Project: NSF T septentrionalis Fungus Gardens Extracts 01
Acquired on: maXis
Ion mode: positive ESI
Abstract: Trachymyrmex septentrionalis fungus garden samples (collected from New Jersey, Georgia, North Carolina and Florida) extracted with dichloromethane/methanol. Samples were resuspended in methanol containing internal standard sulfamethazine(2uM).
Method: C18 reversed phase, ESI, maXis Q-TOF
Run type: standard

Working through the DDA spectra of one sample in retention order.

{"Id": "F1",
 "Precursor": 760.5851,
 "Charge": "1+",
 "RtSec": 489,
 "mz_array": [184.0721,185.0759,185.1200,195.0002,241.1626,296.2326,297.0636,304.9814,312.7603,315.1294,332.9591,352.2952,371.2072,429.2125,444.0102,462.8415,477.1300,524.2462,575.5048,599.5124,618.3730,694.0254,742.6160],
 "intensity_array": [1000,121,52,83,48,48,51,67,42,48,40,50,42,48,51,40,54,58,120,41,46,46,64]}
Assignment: [M+H]+ of PC 34:1, C42H82NO8P (rule-based lipid annotation). Sum composition; the individual chains are not resolved.

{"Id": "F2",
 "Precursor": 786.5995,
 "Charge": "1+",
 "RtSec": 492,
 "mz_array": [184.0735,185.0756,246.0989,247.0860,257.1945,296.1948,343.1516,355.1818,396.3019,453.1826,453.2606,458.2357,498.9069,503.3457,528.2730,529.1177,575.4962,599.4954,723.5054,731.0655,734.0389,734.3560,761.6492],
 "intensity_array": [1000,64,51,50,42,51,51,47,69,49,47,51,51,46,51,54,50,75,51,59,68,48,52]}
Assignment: Lipid: PC 36:2 (C44H84NO8P, [M+H]+). Only the total of carbons and double bonds is known.

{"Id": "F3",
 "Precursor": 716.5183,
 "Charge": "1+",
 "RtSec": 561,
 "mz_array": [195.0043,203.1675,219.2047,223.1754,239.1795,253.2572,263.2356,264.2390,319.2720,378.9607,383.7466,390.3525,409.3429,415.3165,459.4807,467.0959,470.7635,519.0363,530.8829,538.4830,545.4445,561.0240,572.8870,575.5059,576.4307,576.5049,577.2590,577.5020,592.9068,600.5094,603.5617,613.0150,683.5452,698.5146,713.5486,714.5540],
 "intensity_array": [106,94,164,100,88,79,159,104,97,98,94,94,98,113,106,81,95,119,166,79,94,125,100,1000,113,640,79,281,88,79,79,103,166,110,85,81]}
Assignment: Level 3: PE 34:2 | C39H74NO8P | [M+H]+.

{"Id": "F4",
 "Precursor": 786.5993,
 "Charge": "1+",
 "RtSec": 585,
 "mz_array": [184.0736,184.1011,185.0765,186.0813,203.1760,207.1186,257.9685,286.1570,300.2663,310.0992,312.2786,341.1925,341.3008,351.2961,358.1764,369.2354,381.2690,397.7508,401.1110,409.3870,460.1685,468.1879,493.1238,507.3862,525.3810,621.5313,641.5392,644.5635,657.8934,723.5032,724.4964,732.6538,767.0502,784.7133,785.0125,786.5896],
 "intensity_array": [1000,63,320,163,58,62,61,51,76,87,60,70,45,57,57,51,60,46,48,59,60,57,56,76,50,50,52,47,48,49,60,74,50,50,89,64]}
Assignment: [M+H]+ of PC 36:2, C44H84NO8P (rule-based lipid annotation).

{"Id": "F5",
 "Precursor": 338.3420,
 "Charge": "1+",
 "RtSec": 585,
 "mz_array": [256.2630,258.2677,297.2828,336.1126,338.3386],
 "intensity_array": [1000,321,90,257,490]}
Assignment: Ion formula C22H44NO+; adduct and structure open.

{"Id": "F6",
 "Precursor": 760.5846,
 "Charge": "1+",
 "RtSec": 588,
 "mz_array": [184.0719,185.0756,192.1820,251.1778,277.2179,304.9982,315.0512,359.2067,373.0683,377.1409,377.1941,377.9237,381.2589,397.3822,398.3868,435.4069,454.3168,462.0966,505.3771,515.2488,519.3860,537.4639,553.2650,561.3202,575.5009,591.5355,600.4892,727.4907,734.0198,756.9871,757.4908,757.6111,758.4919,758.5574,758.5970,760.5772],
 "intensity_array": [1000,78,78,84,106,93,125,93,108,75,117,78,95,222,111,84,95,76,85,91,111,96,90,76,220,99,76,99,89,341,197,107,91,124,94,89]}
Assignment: Fragments: 591.5355 C38H71O4+, 575.5009 C37H67O4+, 537.4639 C30H66O5P+, 397.3822 C29H49+, 381.2589 C29H33+, 251.1778 C12H28O3P+. phosphatidylcholine; PC 34:1; C42H82NO8P; [M+H]+.
